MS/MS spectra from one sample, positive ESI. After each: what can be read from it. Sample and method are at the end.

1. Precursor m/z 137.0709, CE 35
above 30% of base peak | 65.0383 [C5H5+] 67.0538 [C5H7+] 92.0491 [C6H6N+] 137.0704 [C7H9N2O+ (precursor)]
5-30% | 42.0337 [C2H4N+] 43.0177 [C2H3O+] 44.0130 [CH2NO+] 67.0414 68.0492 [C4H6N+] 80.0491 [C5H6N+] 81.0695 [C6H9+] 82.0648 [C5H8N+] 83.0362 94.0647 [C6H8N+] 95.0851 109.0755 [C6H9N2+] 110.0595 [C6H8NO+] 120.0440 [C7H6NO+]
ID: The ion is C7H9N2O+. Confidence 1.00. Observed at 1.6 min.

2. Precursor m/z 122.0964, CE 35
above 30% of base peak | 42.0336 [C2H4N+] 83.0600
5-30% | 80.0491 [C5H6N+] 81.0525
below 5% | 54.0417 55.0540 66.0335 [C4H4N+] 79.0540 96.0440 97.0475 107.0600
ID: Ion C8H12N+, likely [M+H]+ of C8H11N; structure open. Confidence 0.93. Observed at 1.6 min.
Structure candidates for C8H11N [M+H]+, most likely first: Phenethylamine, NCCc1ccccc1 0.09; 2,6-Xylidine, Cc1cccc(C)c1N 0.04; none of these 0.87

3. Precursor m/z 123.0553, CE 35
above 30% of base peak | 80.0491 [C5H6N+] 123.0549 [C6H7N2O+ (precursor)]
5-30% | 53.0383 [C4H5+] 96.0440 [C5H6NO+]
below 5% | 43.0176 67.0539 78.0335 [C5H4N+] 79.0539 81.0695 95.0852
ID: Neutral formula C6H6N2O ([M+H]+); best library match Nicotinamide, SMILES NC(=O)c1cccnc1. Observed at 1.6 min.

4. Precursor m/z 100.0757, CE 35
above 30% of base peak | 43.0177 [C2H3O+] 44.0129 [CH2NO+] 56.0492 [C3H6N+] 57.0526 57.0696 [C4H9+] 60.0441 [C2H6NO+]
5-30% | 41.0385 [C3H5+] 42.0337 [C2H4N+] 44.0493 [C2H6N+] 45.0163 55.0540 [C4H7+] 56.0574 58.0647 [C3H8N+] 59.0601 83.0681 84.0804 95.0740
ID: The ion is C5H10NO+. Confidence 1.00. Observed at 1.6 min.

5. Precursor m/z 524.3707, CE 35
above 30% of base peak | 104.1068 [C5H14NO+] 184.0731 [C5H15NO4P+]
5-30% | 86.0962 [C5H12N+] 124.9996 [C2H6O4P+] 524.3698 [C26H55NO7P+ (precursor)]
below 5% | 60.0806
ID: Lipid: LPC 18:0 (C26H54NO7P, [M+H]+). Observed at 1.6 min.

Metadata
Organism or sample type: Homo sapiens
MS platform: Thermo Orbitrap Fusion Lumos Tribrid
Material: bone marrow serum
Clinical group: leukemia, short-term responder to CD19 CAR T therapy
Time: day 28 after CAR T infusion
Method: HILIC positive
Treatment: CD19 CAR T cell therapy
This injection: outcome: Short term responders
Data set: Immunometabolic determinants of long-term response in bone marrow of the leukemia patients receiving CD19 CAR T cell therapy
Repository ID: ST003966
